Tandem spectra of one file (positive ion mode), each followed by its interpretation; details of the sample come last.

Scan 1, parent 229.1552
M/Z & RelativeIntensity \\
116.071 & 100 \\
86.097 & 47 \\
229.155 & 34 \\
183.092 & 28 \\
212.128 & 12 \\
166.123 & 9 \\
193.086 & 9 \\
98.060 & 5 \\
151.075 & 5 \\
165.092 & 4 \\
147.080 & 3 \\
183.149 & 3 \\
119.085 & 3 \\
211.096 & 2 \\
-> The ion is C11H21N2O3+. Likely class: Carboxylic acids and derivatives. Confidence 1.00. Retention time: 2.1 min.
Fragment ions: 86.097: C5H12N+; 98.060: C5H8NO+; 116.071: C5H10NO2+; 151.075: C9H11O2+; 166.123: C10H16NO+; 212.128: C11H18NO3+; 229.155: C11H21N2O3+ (precursor)

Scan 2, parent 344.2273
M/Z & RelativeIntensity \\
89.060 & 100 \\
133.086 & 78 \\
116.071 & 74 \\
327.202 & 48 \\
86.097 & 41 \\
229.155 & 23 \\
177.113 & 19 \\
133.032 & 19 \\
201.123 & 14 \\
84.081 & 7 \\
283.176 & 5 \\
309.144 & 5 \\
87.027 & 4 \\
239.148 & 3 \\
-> The ion is C14H34NO8+. Likely class: Organooxygen compounds. Confidence 1.00. Retention time: 2.1 min.
Fragment ions: 89.060: C4H9O2+; 133.086: C6H13O3+; 177.113: C8H17O4+; 283.176: C12H27O7+; 327.202: C14H31O8+

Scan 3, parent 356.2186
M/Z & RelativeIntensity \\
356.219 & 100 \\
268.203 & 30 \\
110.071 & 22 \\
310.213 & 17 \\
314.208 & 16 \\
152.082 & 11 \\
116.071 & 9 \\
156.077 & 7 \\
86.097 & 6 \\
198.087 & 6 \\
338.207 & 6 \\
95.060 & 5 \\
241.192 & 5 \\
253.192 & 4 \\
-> Tentative composition C17H30N3O5+. Confidence 0.69. Retention time: 2.1 min.
Candidates for C17H29N3O5 [M+H]+, with the chance of each: N(alpha)-acetyl-N(tele)-(1,4-dihydroxynonan-3-yl)-histidine, CCCCCC(O)C(CCO)n1cnc(CC(NC(C)=O)C(=O)O)c1: 0.44; none of these: 0.56
Fragment ions: 86.097: C5H12N+; 95.060: C5H7N2+; 110.071: C5H8N3+; 116.071: C5H10NO2+; 152.082: C7H10N3O+; 156.077: C6H10N3O2+; 198.087: C8H12N3O3+; 241.192: C13H25N2O2+; 253.192: C14H25N2O2+; 268.203: C14H26N3O2+; 310.213: C16H28N3O3+; 314.208: C15H28N3O4+; 338.207: C17H28N3O4+; 356.219: C17H30N3O5+ (precursor)

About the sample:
Organism or sample type: Mus musculus
Acquired on: Q Exactive
Material: feces
Dataset: IHCair BSH mouse fecal QE
Repository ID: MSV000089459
